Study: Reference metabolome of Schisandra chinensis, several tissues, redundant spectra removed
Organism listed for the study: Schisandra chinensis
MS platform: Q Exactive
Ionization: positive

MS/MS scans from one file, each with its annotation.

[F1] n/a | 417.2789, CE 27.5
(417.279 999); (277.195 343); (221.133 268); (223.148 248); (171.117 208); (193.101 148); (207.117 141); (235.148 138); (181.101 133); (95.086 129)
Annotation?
Tentative composition C29H37O2+.

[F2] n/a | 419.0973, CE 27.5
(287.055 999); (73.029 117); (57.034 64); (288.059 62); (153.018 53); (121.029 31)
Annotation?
[M+H]+, C20H18O10, O=c1c(OC2OCC(O)C(O)C2O)c(-c2ccc(O)cc2)oc2cc(O)cc(O)c12, Kaempferol-3-O-arabinoside [level 2] Ambiguous: Juglanin (O=c1c(OC2OC(CO)C(O)C2O)c(-c2ccc(O)cc2)oc2cc(O)cc(O)c12) fits too.

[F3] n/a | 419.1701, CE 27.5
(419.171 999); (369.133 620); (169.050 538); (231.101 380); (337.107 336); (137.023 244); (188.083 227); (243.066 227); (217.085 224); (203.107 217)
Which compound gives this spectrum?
The ion is C22H27O8+.

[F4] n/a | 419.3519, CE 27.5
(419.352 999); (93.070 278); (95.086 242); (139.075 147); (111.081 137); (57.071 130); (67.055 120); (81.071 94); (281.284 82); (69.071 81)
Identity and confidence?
The ion is C27H47O3+.

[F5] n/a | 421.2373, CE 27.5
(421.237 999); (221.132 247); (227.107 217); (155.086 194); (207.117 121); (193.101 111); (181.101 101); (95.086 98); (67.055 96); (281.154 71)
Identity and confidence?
Precursor ion composition C27H33O4+; no structure assigned.

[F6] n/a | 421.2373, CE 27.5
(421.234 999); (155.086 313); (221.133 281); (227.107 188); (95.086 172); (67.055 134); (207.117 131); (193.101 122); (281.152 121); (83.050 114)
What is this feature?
No annotation.

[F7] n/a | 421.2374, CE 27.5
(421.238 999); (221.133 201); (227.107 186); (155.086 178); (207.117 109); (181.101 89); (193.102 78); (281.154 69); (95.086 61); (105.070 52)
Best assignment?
Precursor ion composition C27H33O4+; no structure assigned.

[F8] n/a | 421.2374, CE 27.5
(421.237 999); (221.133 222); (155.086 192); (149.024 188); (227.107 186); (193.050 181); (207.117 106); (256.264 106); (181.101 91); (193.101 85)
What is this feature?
Precursor ion composition C27H33O4+; no structure assigned.

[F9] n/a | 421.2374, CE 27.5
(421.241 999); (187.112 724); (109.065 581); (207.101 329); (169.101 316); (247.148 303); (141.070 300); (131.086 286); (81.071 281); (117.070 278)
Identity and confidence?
Tentative composition C27H33O4+.

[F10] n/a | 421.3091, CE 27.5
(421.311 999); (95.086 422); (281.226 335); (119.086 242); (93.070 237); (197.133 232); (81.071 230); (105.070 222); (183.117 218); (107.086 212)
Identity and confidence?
Tentative composition C29H41O2+.

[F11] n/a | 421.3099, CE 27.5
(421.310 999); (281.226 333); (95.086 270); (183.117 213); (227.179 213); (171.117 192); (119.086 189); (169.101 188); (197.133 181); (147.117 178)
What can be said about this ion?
Tentative composition C29H41O2+.

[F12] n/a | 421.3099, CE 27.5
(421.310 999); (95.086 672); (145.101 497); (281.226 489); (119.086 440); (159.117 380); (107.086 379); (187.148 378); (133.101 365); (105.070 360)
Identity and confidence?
The ion is C29H41O2+.
